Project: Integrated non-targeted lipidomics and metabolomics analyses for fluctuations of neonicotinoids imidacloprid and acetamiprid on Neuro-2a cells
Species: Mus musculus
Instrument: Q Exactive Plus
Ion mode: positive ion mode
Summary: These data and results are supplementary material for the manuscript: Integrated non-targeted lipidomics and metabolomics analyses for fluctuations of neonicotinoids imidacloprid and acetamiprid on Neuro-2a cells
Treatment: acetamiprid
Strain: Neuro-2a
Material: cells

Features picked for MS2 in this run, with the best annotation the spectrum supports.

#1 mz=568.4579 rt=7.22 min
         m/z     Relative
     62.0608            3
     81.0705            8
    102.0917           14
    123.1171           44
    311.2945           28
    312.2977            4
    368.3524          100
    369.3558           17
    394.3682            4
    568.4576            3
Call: Peaks explained: 368.3524 C23H46NO2+, 311.2945 C20H39O2+. C33H62NO6+; most likely C33H61NO6 as [M+H]+. No structure assigned. (p = 0.96).
Possible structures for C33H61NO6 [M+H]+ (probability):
  CCCCCCCCCCCCCCCCCC(=O)OCCN1C(C)(C)CC(OC(=O)CCC(=O)O)CC1(C)C (in silico) 22%
  not listed 78%

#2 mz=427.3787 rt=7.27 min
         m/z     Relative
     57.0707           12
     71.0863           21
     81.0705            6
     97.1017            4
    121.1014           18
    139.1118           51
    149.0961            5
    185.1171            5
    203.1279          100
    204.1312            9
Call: Main product ions: 203.1279 C10H19O4+, 139.1118 C9H15O+, 121.1014 C9H13+, 71.0863 C5H11+. C26H51O4+; most likely C26H50O4 as [M+H]+. No structure assigned. (p = 0.97).
Possible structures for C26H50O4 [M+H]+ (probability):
  bis (2ethylhexyl) sebacate, CCCCC(CC)COC(=O)CCCCCCCCC(=O)OCC(CC)CCCC 11%
  Dioctyl sebacate, CCCCCCCCOC(=O)CCCCCCCCC(=O)OCCCCCCCC 8%
  not listed 81%

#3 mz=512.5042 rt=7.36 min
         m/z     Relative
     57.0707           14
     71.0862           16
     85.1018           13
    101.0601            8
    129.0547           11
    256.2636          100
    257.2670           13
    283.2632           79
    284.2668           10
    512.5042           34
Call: Ion formula C32H66NO3+; adduct and structure open. (p = 0.99)

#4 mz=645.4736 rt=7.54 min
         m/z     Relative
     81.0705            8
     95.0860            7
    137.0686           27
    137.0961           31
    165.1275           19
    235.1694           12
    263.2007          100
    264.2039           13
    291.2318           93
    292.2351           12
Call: Fragment formulas: 291.2318 C19H31O2+, 263.2007 C17H27O2+, 165.1275 C11H17O+, 137.0961 C9H13O+. C39H65O7+; most likely C39H64O7 as [M+H]+. No structure assigned. (p = 0.94)

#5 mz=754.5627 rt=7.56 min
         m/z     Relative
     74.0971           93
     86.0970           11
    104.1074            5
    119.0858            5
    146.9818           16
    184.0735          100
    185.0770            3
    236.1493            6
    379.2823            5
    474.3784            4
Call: Main product ions: 236.1493 C10H22NO5+, 74.0971 C4H12N+. DGTS or DGTA betaine lipid; DGTS 36:7; C46H75NO7; [M+H]+.

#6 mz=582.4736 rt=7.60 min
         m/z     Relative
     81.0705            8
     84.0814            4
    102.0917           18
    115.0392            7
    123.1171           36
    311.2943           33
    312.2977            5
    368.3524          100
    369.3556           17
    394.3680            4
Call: Ion formula C34H64NO6+; adduct and structure open. (p = 0.93)

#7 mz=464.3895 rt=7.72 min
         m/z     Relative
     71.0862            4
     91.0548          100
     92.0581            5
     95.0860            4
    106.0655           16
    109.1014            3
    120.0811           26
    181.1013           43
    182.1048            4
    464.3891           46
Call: Main product ions: 181.1013 C14H13+, 120.0811 C8H10N+, 106.0655 C7H8N+, 91.0548 C7H7+. C32H50NO+; most likely C32H49NO as [M+H]+. No structure assigned. (p = 0.94).
Possible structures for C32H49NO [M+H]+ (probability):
  N,N-dibenzyloctadecanamide, CCCCCCCCCCCCCCCCCC(=O)N(Cc1ccccc1)Cc1ccccc1 47%
  N,N-dibenzyl-1-[(2R,3R)-3-pentadecyloxiran-2-yl]methanamine, CCCCCCCCCCCCCCCC1OC1CN(Cc1ccccc1)Cc1ccccc1 3%
  not listed 50%

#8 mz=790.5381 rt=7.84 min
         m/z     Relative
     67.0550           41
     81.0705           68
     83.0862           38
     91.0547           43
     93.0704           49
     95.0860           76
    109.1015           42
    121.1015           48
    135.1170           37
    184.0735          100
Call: Main product ions: 184.0735 C5H15NO4P+, 95.0860 C7H11+, 93.0704 C7H9+, 81.0705 C6H9+. Ion formula C45H77NO8P+; adduct and structure open. (p = 1.00)

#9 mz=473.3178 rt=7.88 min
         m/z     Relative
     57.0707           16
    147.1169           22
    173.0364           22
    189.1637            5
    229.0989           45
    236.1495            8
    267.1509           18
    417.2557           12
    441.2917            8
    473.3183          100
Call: Assigned ions: 417.2557 C25H38O3P+, 229.0989 C11H18O3P+, 189.1637 C14H21+, 173.0364 C7H10O3P+, 147.1169 C11H15+, 57.0707 C4H9+. C29H46O3P+; most likely C29H45O3P as [M+H]+. No structure assigned. (p = 0.96).
Possible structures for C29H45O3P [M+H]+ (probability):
  bis(2,4-ditert-butylphenyl) methyl phosphite, COP(Oc1ccc(C(C)(C)C)cc1C(C)(C)C)Oc1ccc(C(C)(C)C)cc1C(C)(C)C 30%
  bis(2-butan-2-yl-4-butylphenyl) methyl phosphite, CCCCc1ccc(OP(OC)Oc2ccc(CCCC)cc2C(C)CC)c(C(C)CC)c1 8%
  CC(C)(C)c1ccc(OP(C)(=O)Oc2ccc(C(C)(C)C)cc2C(C)(C)C)c(C(C)(C)C)c1 7%
  bis[4-tert-butyl-2-(2-methylpropyl)phenyl] methyl phosphite, COP(Oc1ccc(C(C)(C)C)cc1CC(C)C)Oc1ccc(C(C)(C)C)cc1CC(C)C 5%
  not listed 50%

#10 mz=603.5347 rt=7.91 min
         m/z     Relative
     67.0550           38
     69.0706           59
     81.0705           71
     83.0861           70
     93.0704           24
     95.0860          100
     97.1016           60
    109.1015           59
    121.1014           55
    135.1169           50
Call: Fragments: 95.0860 C7H11+, 83.0861 C6H11+, 81.0705 C6H9+. Ion formula C39H71O4+; adduct and structure open. Likely class: Glycerolipids. (p = 1.00)

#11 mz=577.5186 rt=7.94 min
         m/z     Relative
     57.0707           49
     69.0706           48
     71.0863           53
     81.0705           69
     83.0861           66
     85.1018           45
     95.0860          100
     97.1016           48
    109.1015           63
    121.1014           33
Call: Fragment formulas: 109.1015 C8H13+, 95.0860 C7H11+, 83.0861 C6H11+, 81.0705 C6H9+, 71.0863 C5H11+, 57.0707 C4H9+. Ion formula C37H69O4+; adduct and structure open. (p = 1.00)

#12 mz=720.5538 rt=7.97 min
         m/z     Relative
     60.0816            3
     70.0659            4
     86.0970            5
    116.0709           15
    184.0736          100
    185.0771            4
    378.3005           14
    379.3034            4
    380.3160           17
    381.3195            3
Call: Fragments: 380.3160 C23H42NO3+, 378.3005 C23H40NO3+, 184.0736 C5H15NO4P+, 116.0709 C5H10NO2+, 86.0970 C5H12N+, 70.0659 C4H8N+. Lipid: PC 31:0 (C39H78NO8P, [M+H]+).

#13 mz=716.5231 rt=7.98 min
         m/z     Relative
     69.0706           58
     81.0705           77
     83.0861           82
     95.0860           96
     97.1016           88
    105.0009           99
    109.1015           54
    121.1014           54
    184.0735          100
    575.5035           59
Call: Main product ions: 184.0735 C5H15NO4P+, 95.0860 C7H11+. Ion formula C39H75NO8P+; adduct and structure open. (p = 0.98)

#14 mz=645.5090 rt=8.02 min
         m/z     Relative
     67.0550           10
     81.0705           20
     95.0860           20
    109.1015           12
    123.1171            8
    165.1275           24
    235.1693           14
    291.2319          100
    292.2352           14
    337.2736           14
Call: Assigned ions: 291.2319 C19H31O2+, 165.1275 C11H17O+, 95.0860 C7H11+, 81.0705 C6H9+. C40H69O6+; most likely C40H68O6 as [M+H]+. No structure assigned. (p = 0.97)

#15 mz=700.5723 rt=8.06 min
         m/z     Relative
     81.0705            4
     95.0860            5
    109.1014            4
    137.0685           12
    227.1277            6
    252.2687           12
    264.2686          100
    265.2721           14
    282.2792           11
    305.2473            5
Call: Main product ions: 282.2792 C18H36NO+, 264.2686 C18H34N+, 252.2687 C17H34N+. HexCer 18:1;O2/16:0, C40H77NO8, [M+H]+; hexosylceramide by its class-specific fragments.

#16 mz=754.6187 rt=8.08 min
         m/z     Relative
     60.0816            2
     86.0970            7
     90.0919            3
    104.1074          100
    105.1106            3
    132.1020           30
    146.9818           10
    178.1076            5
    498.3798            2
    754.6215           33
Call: Main product ions: 132.1020 C6H14NO2+, 104.1074 C5H14NO+. Best ion formula, uncertain: C44H84NO8+.

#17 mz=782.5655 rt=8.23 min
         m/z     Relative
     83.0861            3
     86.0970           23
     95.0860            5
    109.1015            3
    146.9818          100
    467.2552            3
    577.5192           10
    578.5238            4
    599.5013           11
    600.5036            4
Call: [M+Na]+ of PC 34:1, C42H82NO8P. (p = 0.93)

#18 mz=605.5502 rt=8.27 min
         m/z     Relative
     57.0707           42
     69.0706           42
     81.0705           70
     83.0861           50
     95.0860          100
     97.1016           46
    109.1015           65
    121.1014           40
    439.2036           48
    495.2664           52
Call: Main product ions: 109.1015 C8H13+, 95.0860 C7H11+, 83.0861 C6H11+, 81.0705 C6H9+. C39H73O4+; most likely C39H74O5 as [M+H-H2O]+. No structure assigned. (p = 0.93)

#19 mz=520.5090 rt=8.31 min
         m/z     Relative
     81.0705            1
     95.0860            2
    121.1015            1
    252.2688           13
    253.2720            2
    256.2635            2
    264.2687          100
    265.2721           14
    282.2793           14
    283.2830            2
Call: Peaks explained: 282.2793 C18H36NO+, 264.2687 C18H34N+. Level 3: Cer 18:1;O2/16:0 | C34H67NO3 | [M+H-H2O]+. Double-bond positions are not determined.

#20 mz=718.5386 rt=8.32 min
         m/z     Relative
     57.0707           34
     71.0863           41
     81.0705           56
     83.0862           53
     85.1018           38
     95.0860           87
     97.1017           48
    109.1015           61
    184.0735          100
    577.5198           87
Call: Peaks explained: 577.5198 C37H69O4+, 184.0735 C5H15NO4P+, 95.0860 C7H11+. Ion formula C39H77NO8P+; adduct and structure open. (p = 1.00)

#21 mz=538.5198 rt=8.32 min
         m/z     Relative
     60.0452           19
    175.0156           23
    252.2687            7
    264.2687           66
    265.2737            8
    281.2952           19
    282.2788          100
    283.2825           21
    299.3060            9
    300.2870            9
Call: Peaks explained: 264.2687 C18H34N+, 252.2687 C17H34N+, 60.0452 C2H6NO+. [M+H]+ of Cer 18:1;O2/16:0, C34H67NO3 (rule-based lipid annotation).

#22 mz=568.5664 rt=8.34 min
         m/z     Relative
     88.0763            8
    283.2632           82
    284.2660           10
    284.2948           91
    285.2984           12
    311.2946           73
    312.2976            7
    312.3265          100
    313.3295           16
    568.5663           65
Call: Main product ions: 312.3265 C20H42NO+, 311.2946 C20H39O2+, 284.2948 C18H38NO+, 283.2632 C18H35O2+. Ion formula C36H74NO3+; adduct and structure open. Likely class: Fatty Acyls. (p = 0.99)

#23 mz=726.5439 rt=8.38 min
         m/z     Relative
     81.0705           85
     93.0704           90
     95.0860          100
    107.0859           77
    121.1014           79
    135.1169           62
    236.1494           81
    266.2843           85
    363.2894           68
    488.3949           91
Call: Fragments: 266.2843 C18H36N+, 121.1014 C9H13+, 107.0859 C8H11+, 95.0860 C7H11+, 93.0704 C7H9+, 81.0705 C6H9+. Ion formula C41H77NO7P+; adduct and structure open. (p = 0.97)

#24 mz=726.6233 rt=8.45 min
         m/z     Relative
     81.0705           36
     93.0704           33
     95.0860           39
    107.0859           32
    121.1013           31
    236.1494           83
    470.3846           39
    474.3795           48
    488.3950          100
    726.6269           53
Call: Fragments: 488.3950 C27H54NO6+, 474.3795 C26H52NO6+, 236.1494 C10H22NO5+, 95.0860 C7H11+. Lipid: DGTS 33:0 (C43H83NO7, [M+H]+). Only the total of carbons and double bonds is known.

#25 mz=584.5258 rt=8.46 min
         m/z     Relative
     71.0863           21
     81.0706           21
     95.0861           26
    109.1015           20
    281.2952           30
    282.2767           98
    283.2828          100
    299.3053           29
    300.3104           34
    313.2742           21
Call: Fragments: 95.0861 C7H11+, 81.0706 C6H9+. diacylglycerol; DG 32:1; C35H66O5; [M+NH4]+. Only the total of carbons and double bonds is known.

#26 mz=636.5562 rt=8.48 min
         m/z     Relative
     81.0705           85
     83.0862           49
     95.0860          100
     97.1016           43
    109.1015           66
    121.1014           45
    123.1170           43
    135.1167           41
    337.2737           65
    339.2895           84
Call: Peaks explained: 339.2895 C21H39O3+, 337.2737 C21H37O3+, 109.1015 C8H13+, 95.0860 C7H11+, 83.0862 C6H11+, 81.0705 C6H9+. Ion formula C39H74NO5+; adduct and structure open. (p = 1.00)

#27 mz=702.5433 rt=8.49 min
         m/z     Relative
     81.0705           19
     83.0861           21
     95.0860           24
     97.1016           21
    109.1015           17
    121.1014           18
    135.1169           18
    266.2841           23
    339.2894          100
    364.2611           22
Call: Ion formula C39H77NO7P+; adduct and structure open. Likely class: Glycerophospholipids. (p = 1.00)

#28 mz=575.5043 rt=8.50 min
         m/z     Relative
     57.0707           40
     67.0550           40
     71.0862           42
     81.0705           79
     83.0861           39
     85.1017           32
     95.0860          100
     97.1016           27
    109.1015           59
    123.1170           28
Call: Assigned ions: 109.1015 C8H13+, 95.0860 C7H11+, 81.0705 C6H9+, 71.0862 C5H11+. Ion formula C37H67O4+; adduct and structure open. (p = 1.00)

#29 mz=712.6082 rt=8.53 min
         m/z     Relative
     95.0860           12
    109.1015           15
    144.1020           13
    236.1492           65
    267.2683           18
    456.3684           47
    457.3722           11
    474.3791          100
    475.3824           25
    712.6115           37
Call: Main product ions: 474.3791 C26H52NO6+, 456.3684 C26H50NO5+, 236.1492 C10H22NO5+. Lipid: DGTS 32:0 (C42H81NO7, [M+H]+). Sum composition; the individual chains are not resolved.

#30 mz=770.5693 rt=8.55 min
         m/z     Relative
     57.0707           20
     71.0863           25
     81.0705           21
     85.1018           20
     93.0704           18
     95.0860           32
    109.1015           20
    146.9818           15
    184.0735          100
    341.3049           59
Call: Ion formula C43H81NO8P+; adduct and structure open. Likely class: Glycerophospholipids. (p = 1.00)

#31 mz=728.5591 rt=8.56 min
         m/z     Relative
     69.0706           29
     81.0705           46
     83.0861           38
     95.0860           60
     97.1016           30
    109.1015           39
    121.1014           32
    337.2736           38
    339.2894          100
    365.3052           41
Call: Assigned ions: 365.3052 C23H41O3+, 339.2894 C21H39O3+, 109.1015 C8H13+, 95.0860 C7H11+, 83.0861 C6H11+, 81.0705 C6H9+. C41H79NO7P+; most likely C41H78NO7P as [M+H]+. No structure assigned. (p = 0.95)

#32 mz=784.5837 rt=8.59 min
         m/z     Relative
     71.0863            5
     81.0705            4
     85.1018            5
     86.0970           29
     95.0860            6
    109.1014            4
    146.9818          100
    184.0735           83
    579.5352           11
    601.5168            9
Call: Peaks explained: 146.9818 C2H5NaO4P+, 86.0970 C5H12N+. C42H84NO8P, [M+Na]+: PC 34:0 or an isomer (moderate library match).

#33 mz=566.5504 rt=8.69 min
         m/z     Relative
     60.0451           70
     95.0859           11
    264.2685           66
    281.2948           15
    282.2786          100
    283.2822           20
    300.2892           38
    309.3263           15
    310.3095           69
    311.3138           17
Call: Fragments: 264.2685 C18H34N+, 95.0859 C7H11+, 60.0451 C2H6NO+. Cer 18:1;O2/18:0, C36H71NO3, [M+H]+; ceramide by its class-specific fragments.

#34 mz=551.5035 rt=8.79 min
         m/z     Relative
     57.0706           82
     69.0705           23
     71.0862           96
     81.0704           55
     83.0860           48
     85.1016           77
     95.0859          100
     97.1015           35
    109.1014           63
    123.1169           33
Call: Peaks explained: 95.0859 C7H11+, 71.0862 C5H11+. Ion formula C35H67O4+; adduct and structure open. Likely class: Glycerolipids. (p = 1.00)

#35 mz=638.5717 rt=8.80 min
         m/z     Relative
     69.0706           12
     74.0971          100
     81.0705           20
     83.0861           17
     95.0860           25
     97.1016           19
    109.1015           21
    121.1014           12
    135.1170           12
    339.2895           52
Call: Fragments: 339.2895 C21H39O3+, 109.1015 C8H13+, 95.0860 C7H11+, 81.0705 C6H9+. Ion formula C39H76NO5+; adduct and structure open. (p = 1.00)

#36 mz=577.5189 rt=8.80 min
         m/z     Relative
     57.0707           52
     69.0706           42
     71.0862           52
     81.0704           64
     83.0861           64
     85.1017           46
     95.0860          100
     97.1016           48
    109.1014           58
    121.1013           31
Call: Fragment formulas: 109.1014 C8H13+, 95.0860 C7H11+, 83.0861 C6H11+, 81.0704 C6H9+, 71.0862 C5H11+, 57.0707 C4H9+. Ion formula C37H69O4+; adduct and structure open. Likely class: Glycerolipids. (p = 1.00)

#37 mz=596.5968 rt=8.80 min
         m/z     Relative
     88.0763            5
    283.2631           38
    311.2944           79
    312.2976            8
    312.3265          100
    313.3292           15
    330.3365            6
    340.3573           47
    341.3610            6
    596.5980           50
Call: Fragments: 340.3573 C22H46NO+, 312.3265 C20H42NO+, 311.2944 C20H39O2+. Ion formula C38H78NO3+; adduct and structure open. Likely class: Fatty Acyls. (p = 1.00)

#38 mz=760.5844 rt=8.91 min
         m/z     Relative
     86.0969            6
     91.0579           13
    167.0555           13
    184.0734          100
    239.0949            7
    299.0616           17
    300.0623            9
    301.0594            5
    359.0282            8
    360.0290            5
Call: Fragments: 184.0734 C5H15NO4P+, 86.0969 C5H12N+. [M+H]+ of PC 34:1, C42H82NO8P (rule-based lipid annotation).
